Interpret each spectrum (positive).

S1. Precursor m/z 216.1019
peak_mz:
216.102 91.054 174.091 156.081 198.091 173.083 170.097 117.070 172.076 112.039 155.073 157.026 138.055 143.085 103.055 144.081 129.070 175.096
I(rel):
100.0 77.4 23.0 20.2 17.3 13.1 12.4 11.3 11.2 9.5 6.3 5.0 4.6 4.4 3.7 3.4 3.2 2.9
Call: Composition C13H14NO2+; not identified further. (p = 0.99). Observed at 209 s.
Annotated peaks: 216.102 C13H14NO2+ (precursor) | 198.091 C13H12NO+ | 174.091 C11H12NO+ | 173.083 C11H11NO+• | 172.076 C11H10NO+ | 170.097 C12H12N+ | 156.081 C11H10N+ | 144.081 C10H10N+ | 143.085 C11H11+ | 138.055 C7H8NO2+ | 129.070 C10H9+ | 117.070 C9H9+ | 112.039 C5H6NO2+ | 103.055 C8H7+ | 91.054 C7H7+

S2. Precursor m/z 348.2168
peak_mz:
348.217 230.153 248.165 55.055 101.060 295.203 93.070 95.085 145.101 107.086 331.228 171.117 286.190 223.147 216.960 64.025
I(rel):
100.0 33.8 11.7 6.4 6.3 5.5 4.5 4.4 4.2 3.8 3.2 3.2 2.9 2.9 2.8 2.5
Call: Composition C20H30NO4+; not identified further. (p = 0.98). Observed at 212 s.
Annotated peaks: 348.217 C20H30NO4+ (precursor) | 248.165 C15H22NO2+ | 230.153 C15H20NO+ | 171.117 C13H15+ | 145.101 C11H13+ | 107.086 C8H11+ | 101.060 C5H9O2+ | 95.085 C7H11+ | 93.070 C7H9+ | 55.055 C4H7+

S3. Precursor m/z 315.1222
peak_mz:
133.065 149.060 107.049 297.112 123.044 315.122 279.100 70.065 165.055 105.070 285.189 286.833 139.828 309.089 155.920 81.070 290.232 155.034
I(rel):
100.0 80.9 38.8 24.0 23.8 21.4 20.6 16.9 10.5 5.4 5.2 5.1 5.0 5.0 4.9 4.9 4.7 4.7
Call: Best formula C18H18O5 as [M+H]+; not identified further. Observed at 215 s.
Annotated peaks: 315.122 C18H19O5+ (precursor) | 297.112 C18H17O4+ | 279.100 C18H15O3+ | 165.055 C9H9O3+ | 155.034 C7H7O4+ | 149.060 C9H9O2+ | 133.065 C9H9O+ | 123.044 C7H7O2+ | 107.049 C7H7O+ | 105.070 C8H9+ | 81.070 C6H9+

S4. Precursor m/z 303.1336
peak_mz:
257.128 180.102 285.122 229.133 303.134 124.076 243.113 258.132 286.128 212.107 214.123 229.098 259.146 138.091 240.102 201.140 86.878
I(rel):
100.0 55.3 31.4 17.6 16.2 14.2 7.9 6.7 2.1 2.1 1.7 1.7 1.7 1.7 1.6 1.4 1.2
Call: C16H19N2O4+; most likely C16H18N2O4 as [M+H]+. No structure assigned. (p = 0.93). Observed at 215 s.
Candidates for C16H18N2O4 [M+H]+, with the chance of each: C=CC1=C(C)C(=CC2=C(C)C(CCC(=O)O)C(=O)N2)NC1=O, p=17% | not listed, p=83%
Annotated peaks: 303.134 C16H19N2O4+ (precursor) | 285.122 C16H17N2O3+ | 257.128 C15H17N2O2+ | 243.113 C14H15N2O2+ | 229.133 C14H17N2O+ | 180.102 C10H14NO2+ | 124.076 C7H10NO+

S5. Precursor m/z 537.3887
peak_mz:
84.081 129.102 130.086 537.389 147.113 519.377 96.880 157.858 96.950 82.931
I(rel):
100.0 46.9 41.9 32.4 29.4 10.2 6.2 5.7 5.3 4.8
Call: C30H53N2O6+; most likely C30H52N2O6 as [M+H]+. No structure assigned. Likely class: Steroids and steroid derivatives. (p = 0.93). Observed at 217 s.
Candidates for C30H52N2O6 [M+H]+, with the chance of each: Lys-bMCA, CC(CCC(=O)NC(CCCCN)C(=O)O)C1CCC2C3C(O)C(O)C4CC(O)CCC4(C)C3CCC12C (in silico), p=7% | Lys-CA, CC(CCC(=O)NC(CCCCN)C(=O)O)C1CCC2C3C(O)CC4CC(O)CCC4(C)C3CC(O)C12C, p=5% | not listed, p=88%
Annotated peaks: 537.389 C30H53N2O6+ (precursor) | 519.377 C30H51N2O5+ | 147.113 C6H15N2O2+ | 130.086 C6H12NO2+ | 129.102 C6H13N2O+ | 84.081 C5H10N+

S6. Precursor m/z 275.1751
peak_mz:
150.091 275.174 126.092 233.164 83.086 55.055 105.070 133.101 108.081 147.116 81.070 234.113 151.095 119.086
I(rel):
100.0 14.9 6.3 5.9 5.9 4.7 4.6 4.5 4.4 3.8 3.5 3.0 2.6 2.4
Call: Tentative composition C16H23N2O2+. (p = 0.73). Observed at 220 s.
Annotated peaks: 275.174 C16H23N2O2+ (precursor) | 233.164 C14H21N2O+ | 150.091 C9H12NO+ | 133.101 C10H13+ | 126.092 C7H12NO+ | 108.081 C7H10N+ | 105.070 C8H9+ | 83.086 C6H11+ | 55.055 C4H7+

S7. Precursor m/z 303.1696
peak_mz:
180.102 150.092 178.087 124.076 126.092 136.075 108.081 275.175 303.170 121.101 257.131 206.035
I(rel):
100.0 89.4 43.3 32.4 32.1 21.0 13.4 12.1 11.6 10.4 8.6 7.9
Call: Composition C17H23N2O3+; not identified further. (p = 0.98). Observed at 222 s.
Annotated peaks: 303.170 C17H23N2O3+ (precursor) | 275.175 C16H23N2O2+ | 180.102 C10H14NO2+ | 178.087 C10H12NO2+ | 150.092 C9H12NO+ | 136.075 C8H10NO+ | 126.092 C7H12NO+ | 124.076 C7H10NO+ | 121.101 C9H13+ | 108.081 C7H10N+

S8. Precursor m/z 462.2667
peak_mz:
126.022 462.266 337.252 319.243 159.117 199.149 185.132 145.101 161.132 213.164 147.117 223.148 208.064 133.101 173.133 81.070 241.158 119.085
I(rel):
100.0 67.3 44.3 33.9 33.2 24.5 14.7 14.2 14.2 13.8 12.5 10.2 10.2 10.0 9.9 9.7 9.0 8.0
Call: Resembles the [M+H-2H2O]+ spectrum of taurohyocholic acid (CC(CCC(=O)NCCS(=O)(=O)O)C1CCC2C3C(O)C(O)C4CC(O)CCC4(C)C3CCC12C, m/z 480.2778); the precursor differs by -H2O. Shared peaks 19, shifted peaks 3. That gives C26H40NO4S+. Treat the relationship as a lead only. Observed at 222 s.
Annotated peaks: 462.266 C26H40NO4S+ (precursor) | 337.252 C24H33O+ | 319.243 C24H31+ | 223.148 C17H19+ | 213.164 C16H21+ | 208.064 C7H14NO4S+ | 199.149 C15H19+ | 185.132 C14H17+ | 173.133 C13H17+ | 161.132 C12H17+ | 159.117 C12H15+ | 147.117 C11H15+ | 145.101 C11H13+ | 133.101 C10H13+ | 126.022 C2H8NO3S+ | 119.085 C9H11+ | 81.070 C6H9+

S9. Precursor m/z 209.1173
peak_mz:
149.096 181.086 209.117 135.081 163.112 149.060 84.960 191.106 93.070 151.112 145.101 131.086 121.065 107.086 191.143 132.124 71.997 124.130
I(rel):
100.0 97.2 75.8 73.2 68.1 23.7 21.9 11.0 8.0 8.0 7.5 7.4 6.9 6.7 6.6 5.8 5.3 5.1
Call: Composition C12H17O3+; not identified further. (p = 0.99). Observed at 227 s.
Annotated peaks: 209.117 C12H17O3+ (precursor) | 191.106 C12H15O2+ | 181.086 C10H13O3+ | 163.112 C11H15O+ | 151.112 C10H15O+ | 149.096 C10H13O+ | 149.060 C9H9O2+ | 145.101 C11H13+ | 135.081 C9H11O+ | 131.086 C10H11+ | 121.065 C8H9O+ | 107.086 C8H11+ | 93.070 C7H9+

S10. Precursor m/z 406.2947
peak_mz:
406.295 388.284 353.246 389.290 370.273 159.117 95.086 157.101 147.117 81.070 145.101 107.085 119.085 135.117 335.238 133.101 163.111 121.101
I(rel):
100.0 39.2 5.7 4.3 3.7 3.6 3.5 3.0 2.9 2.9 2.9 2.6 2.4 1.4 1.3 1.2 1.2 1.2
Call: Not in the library, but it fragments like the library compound (COC(=O)CCC(C)C1CCC2C3CC(=O)C4CC(O)CCC4(C)C3CCC12C) offset by +0.9952 = +N -CH. 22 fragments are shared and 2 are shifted. So [M+H]+ of C24H39NO4. The scaffold is a hypothesis. Observed at 233 s.
Annotated peaks: 406.295 C24H40NO4+ (precursor) | 388.284 C24H38NO3+ | 370.273 C24H36NO2+ | 163.111 C11H15O+ | 159.117 C12H15+ | 157.101 C12H13+ | 147.117 C11H15+ | 145.101 C11H13+ | 135.117 C10H15+ | 133.101 C10H13+ | 121.101 C9H13+ | 119.085 C9H11+ | 107.085 C8H11+ | 95.086 C7H11+ | 81.070 C6H9+

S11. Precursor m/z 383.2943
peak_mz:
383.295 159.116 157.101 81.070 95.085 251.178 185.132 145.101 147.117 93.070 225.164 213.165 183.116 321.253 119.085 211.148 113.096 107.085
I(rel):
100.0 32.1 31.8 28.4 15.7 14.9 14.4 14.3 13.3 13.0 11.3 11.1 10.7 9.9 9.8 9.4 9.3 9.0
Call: Composition C26H39O2+; not identified further. Likely class: Steroids and steroid derivatives. (p = 1.00). Observed at 234 s.
Annotated peaks: 383.295 C26H39O2+ (precursor) | 251.178 C19H23+ | 225.164 C17H21+ | 211.148 C16H19+ | 185.132 C14H17+ | 159.116 C12H15+ | 157.101 C12H13+ | 147.117 C11H15+ | 145.101 C11H13+ | 119.085 C9H11+ | 113.096 C7H13O+ | 107.085 C8H11+ | 95.085 C7H11+ | 93.070 C7H9+ | 81.070 C6H9+

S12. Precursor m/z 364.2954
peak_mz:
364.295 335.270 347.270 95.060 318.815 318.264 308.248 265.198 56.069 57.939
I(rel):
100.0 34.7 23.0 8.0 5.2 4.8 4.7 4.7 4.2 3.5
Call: Composition C21H38N3O2+; not identified further. (p = 0.97). Observed at 237 s.
Annotated peaks: 364.295 C21H38N3O2+ (precursor) | 347.270 C21H35N2O2+ | 335.270 C20H35N2O2+ | 95.060 C5H7N2+

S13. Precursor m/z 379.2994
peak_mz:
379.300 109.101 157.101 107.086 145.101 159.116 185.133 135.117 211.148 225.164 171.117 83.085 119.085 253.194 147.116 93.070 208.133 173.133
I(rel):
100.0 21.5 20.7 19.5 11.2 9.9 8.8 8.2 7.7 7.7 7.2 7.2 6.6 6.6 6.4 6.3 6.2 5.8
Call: Composition C27H39O+; not identified further. Likely class: Steroids and steroid derivatives. (p = 0.99). Observed at 240 s.
Annotated peaks: 379.300 C27H39O+ (precursor) | 225.164 C17H21+ | 211.148 C16H19+ | 185.133 C14H17+ | 173.133 C13H17+ | 171.117 C13H15+ | 159.116 C12H15+ | 157.101 C12H13+ | 147.116 C11H15+ | 145.101 C11H13+ | 135.117 C10H15+ | 119.085 C9H11+ | 109.101 C8H13+ | 107.086 C8H11+ | 93.070 C7H9+ | 83.085 C6H11+

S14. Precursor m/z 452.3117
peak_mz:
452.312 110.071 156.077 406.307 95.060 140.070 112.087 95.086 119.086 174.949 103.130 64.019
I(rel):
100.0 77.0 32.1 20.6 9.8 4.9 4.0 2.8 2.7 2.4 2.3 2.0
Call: C24H42N3O5+; most likely C24H41N3O5 as [M+H]+. No structure assigned. Likely class: Carboxylic acids and derivatives. (p = 0.90). Observed at 242 s.
Candidates for C24H41N3O5 [M+H]+, with the chance of each: O=C(O)CCCCCCCCCCCCCCCCC(=O)NC(Cc1cnc[nH]1)C(=O)O (in silico), p=9% | O=C(CCCCCCCC1OC1CCCCCCCCO)NC(Cc1cnc[nH]1)C(=O)O (in silico), p=5% | not listed, p=86%
Annotated peaks: 452.312 C24H42N3O5+ (precursor) | 406.307 C23H40N3O3+ | 156.077 C6H10N3O2+ | 140.070 C7H10NO2+ | 112.087 C5H10N3+ | 110.071 C5H8N3+ | 95.060 C5H7N2+

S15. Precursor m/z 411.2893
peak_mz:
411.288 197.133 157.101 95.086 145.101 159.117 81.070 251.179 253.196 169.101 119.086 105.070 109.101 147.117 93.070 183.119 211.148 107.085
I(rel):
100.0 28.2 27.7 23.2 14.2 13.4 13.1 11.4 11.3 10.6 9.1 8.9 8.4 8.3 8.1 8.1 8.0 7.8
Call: Composition C27H39O3+; not identified further. Likely class: Steroids and steroid derivatives. (p = 1.00). Observed at 247 s.
Annotated peaks: 411.288 C27H39O3+ (precursor) | 253.196 C19H25+ | 251.179 C19H23+ | 211.148 C16H19+ | 197.133 C15H17+ | 169.101 C13H13+ | 159.117 C12H15+ | 157.101 C12H13+ | 147.117 C11H15+ | 145.101 C11H13+ | 119.086 C9H11+ | 109.101 C8H13+ | 107.085 C8H11+ | 105.070 C8H9+ | 95.086 C7H11+ | 93.070 C7H9+ | 81.070 C6H9+

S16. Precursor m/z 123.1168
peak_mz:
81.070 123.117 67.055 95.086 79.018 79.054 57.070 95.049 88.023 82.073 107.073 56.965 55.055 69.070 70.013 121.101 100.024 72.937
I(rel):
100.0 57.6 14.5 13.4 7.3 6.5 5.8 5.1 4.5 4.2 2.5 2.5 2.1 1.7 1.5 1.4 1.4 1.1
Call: Composition C9H15+; not identified further. (p = 1.00). Observed at 247 s.
Annotated peaks: 123.117 C9H15+ (precursor) | 95.086 C7H11+ | 81.070 C6H9+ | 79.054 C6H7+ | 67.055 C5H7+ | 57.070 C4H9+

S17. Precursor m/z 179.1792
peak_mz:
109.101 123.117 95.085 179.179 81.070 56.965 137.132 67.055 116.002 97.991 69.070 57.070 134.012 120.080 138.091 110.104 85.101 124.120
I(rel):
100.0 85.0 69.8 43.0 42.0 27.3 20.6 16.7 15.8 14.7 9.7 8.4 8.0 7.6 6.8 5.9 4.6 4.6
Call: Composition C13H23+; not identified further. (p = 1.00). Observed at 248 s.
Annotated peaks: 179.179 C13H23+ (precursor) | 137.132 C10H17+ | 123.117 C9H15+ | 109.101 C8H13+ | 95.085 C7H11+ | 85.101 C6H13+ | 81.070 C6H9+ | 69.070 C5H9+ | 67.055 C5H7+ | 57.070 C4H9+

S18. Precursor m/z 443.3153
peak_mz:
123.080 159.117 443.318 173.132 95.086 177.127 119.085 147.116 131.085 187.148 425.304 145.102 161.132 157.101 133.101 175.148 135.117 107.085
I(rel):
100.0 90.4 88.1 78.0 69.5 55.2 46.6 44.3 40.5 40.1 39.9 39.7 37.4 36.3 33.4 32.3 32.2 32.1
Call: Composition C28H43O4+; not identified further. (p = 1.00). Observed at 252 s.
Annotated peaks: 443.318 C28H43O4+ (precursor) | 425.304 C28H41O3+ | 187.148 C14H19+ | 177.127 C12H17O+ | 175.148 C13H19+ | 173.132 C13H17+ | 161.132 C12H17+ | 159.117 C12H15+ | 157.101 C12H13+ | 147.116 C11H15+ | 145.102 C11H13+ | 135.117 C10H15+ | 133.101 C10H13+ | 131.085 C10H11+ | 123.080 C8H11O+ | 119.085 C9H11+ | 107.085 C8H11+ | 95.086 C7H11+

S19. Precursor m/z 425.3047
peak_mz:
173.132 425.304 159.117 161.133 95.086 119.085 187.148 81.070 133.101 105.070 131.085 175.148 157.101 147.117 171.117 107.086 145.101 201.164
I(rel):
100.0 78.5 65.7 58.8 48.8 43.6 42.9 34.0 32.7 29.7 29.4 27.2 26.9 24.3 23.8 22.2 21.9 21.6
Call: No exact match. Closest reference: 3-Hydroxy-11-ursen-28,13-olide, CC1CCC23CCC4(C)C5(C)CCC6C(C)(C)C(O)CCC6(C)C5C=CC4(OC2=O)C3C1C ([M+H]+ 455.3520), shifted by -30.0470 (-C2H6). (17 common, 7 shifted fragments) Ion C28H41O3+, neutral C28H40O3. The formula is firmer than the structure. May be an in-source fragment of S18. Observed at 252 s.
Annotated peaks: 425.304 C28H41O3+ (precursor) | 201.164 C15H21+ | 187.148 C14H19+ | 175.148 C13H19+ | 173.132 C13H17+ | 171.117 C13H15+ | 161.133 C12H17+ | 159.117 C12H15+ | 157.101 C12H13+ | 147.117 C11H15+ | 145.101 C11H13+ | 133.101 C10H13+ | 131.085 C10H11+ | 119.085 C9H11+ | 107.086 C8H11+ | 105.070 C8H9+ | 95.086 C7H11+ | 81.070 C6H9+

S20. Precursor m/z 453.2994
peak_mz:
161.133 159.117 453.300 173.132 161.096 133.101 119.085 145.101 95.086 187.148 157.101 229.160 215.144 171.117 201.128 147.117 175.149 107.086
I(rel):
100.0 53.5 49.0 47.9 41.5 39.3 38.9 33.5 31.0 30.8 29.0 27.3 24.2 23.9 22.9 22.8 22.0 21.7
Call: Composition C29H41O4+; not identified further. (p = 0.92). Observed at 253 s.
Annotated peaks: 453.300 C29H41O4+ (precursor) | 215.144 C15H19O+ | 201.128 C14H17O+ | 187.148 C14H19+ | 175.149 C13H19+ | 173.132 C13H17+ | 171.117 C13H15+ | 161.133 C12H17+ | 161.096 C11H13O+ | 159.117 C12H15+ | 157.101 C12H13+ | 147.117 C11H15+ | 145.101 C11H13+ | 133.101 C10H13+ | 119.085 C9H11+ | 107.086 C8H11+ | 95.086 C7H11+

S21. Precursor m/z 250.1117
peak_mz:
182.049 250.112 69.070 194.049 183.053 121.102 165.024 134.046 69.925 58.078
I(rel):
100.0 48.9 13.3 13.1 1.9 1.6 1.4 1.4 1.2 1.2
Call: Composition C11H16N5S+; not identified further. (p = 1.00). Observed at 253 s.
Annotated peaks: 250.112 C11H16N5S+ (precursor) | 194.049 C7H8N5S+ | 182.049 C6H8N5S+ | 69.070 C5H9+

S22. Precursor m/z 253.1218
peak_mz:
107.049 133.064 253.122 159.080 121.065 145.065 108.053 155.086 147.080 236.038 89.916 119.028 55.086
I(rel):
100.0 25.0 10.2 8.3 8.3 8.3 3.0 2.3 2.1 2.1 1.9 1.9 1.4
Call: Composition C17H17O2+; not identified further. (p = 1.00). Observed at 256 s.
Annotated peaks: 253.122 C17H17O2+ (precursor) | 159.080 C11H11O+ | 145.065 C10H9O+ | 133.064 C9H9O+ | 121.065 C8H9O+ | 107.049 C7H7O+

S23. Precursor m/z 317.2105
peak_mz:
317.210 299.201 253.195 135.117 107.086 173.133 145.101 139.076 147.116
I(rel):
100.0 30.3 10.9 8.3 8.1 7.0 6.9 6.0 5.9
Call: Composition C20H29O3+; not identified further. (p = 1.00). Observed at 261 s.
Candidates for C20H28O3 [M+H]+, with the chance of each: CC1CCC2(C)C(C=O)=CCCC2C1(C)CCC1=CC(=O)OC1, p=10% | Rosenonolactone, C=CC1(C)CCC2(C)C(C1)C(=O)CC1C3(C)CCCC12OC3=O, p=7% | CC12CCC(C(=O)O)=CC1=CCC1C2CCC2(C)C(O)CCC12, p=6% | Hardwickic acid, CC1CCC2(C)C(C(=O)O)=CCCC2C1(C)CCc1ccoc1, p=5% | not listed, p=72%
Annotated peaks: 317.210 C20H29O3+ (precursor) | 299.201 C20H27O2+ | 253.195 C19H25+ | 173.133 C13H17+ | 145.101 C11H13+ | 139.076 C8H11O2+ | 135.117 C10H15+ | 107.086 C8H11+

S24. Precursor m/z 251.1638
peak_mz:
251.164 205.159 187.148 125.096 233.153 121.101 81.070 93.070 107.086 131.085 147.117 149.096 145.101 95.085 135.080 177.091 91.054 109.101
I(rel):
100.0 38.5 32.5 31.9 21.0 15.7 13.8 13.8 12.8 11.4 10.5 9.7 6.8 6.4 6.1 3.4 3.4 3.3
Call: C15H23O3+; most likely C15H22O3 as [M+H]+. No structure assigned. (p = 0.94). Observed at 267 s.
Annotated peaks: 251.164 C15H23O3+ (precursor) | 233.153 C15H21O2+ | 205.159 C14H21O+ | 187.148 C14H19+ | 177.091 C11H13O2+ | 149.096 C10H13O+ | 147.117 C11H15+ | 145.101 C11H13+ | 135.080 C9H11O+ | 131.085 C10H11+ | 125.096 C8H13O+ | 121.101 C9H13+ | 109.101 C8H13+ | 107.086 C8H11+ | 95.085 C7H11+ | 93.070 C7H9+ | 91.054 C7H7+ | 81.070 C6H9+

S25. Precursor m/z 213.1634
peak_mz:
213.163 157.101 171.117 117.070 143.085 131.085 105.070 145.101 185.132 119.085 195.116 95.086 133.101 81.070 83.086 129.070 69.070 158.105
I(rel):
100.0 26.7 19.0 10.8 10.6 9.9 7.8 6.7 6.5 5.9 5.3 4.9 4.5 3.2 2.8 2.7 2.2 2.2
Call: Composition C16H21+; not identified further. (p = 1.00). Observed at 270 s.
Annotated peaks: 213.163 C16H21+ (precursor) | 185.132 C14H17+ | 171.117 C13H15+ | 157.101 C12H13+ | 145.101 C11H13+ | 143.085 C11H11+ | 133.101 C10H13+ | 131.085 C10H11+ | 129.070 C10H9+ | 119.085 C9H11+ | 117.070 C9H9+ | 105.070 C8H9+ | 95.086 C7H11+ | 83.086 C6H11+ | 81.070 C6H9+ | 69.070 C5H9+

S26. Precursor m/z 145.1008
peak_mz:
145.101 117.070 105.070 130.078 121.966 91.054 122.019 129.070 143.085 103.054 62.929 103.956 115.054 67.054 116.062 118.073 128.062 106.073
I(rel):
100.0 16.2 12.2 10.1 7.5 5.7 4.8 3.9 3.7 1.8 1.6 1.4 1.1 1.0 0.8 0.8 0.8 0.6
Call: Composition C11H13+; not identified further. (p = 1.00). Observed at 272 s.
Annotated peaks: 145.101 C11H13+ (precursor) | 130.078 C10H10+• | 129.070 C10H9+ | 117.070 C9H9+ | 115.054 C9H7+ | 105.070 C8H9+ | 103.054 C8H7+ | 91.054 C7H7+ | 67.054 C5H7+

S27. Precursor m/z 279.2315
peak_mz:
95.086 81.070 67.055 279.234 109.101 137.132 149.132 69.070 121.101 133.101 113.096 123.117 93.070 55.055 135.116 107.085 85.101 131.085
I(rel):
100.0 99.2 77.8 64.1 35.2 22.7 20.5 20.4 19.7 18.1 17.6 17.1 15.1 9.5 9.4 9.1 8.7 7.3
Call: C18H32O3, seen as [M+H-H2O]+: FA 18:2;O. Observed at 275 s.
Annotated peaks: 279.234 C18H31O2+ (precursor) | 149.132 C11H17+ | 137.132 C10H17+ | 135.116 C10H15+ | 133.101 C10H13+ | 131.085 C10H11+ | 123.117 C9H15+ | 121.101 C9H13+ | 113.096 C7H13O+ | 109.101 C8H13+ | 107.085 C8H11+ | 95.086 C7H11+ | 93.070 C7H9+ | 85.101 C6H13+ | 81.070 C6H9+ | 69.070 C5H9+ | 67.055 C5H7+ | 55.055 C4H7+

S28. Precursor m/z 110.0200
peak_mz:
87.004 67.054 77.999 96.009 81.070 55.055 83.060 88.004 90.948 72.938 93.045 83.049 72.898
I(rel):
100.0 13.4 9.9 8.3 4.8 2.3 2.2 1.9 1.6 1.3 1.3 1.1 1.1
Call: Not annotated. Observed at 279 s.

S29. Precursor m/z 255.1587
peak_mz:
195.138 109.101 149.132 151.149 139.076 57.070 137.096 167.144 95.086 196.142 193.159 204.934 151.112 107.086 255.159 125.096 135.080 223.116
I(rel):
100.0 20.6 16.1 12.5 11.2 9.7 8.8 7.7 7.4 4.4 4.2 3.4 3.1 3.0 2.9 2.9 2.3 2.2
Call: C14H23O4+; most likely C14H22O4 as [M+H]+. No structure assigned. (p = 0.90). Observed at 287 s.
Annotated peaks: 255.159 C14H23O4+ (precursor) | 195.138 C12H19O2+ | 193.159 C13H21O+ | 167.144 C11H19O+ | 151.149 C11H19+ | 149.132 C11H17+ | 139.076 C8H11O2+ | 137.096 C9H13O+ | 109.101 C8H13+ | 95.086 C7H11+ | 57.070 C4H9+

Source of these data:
Sample origin: Rattus
Instrument: Q Exactive
Preparation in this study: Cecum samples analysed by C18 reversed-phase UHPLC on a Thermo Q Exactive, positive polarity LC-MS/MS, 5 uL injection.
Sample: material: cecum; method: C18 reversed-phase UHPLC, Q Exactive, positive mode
Title: SEED - Rat Cecum
Tags: SEED, CMI, rat, cecum
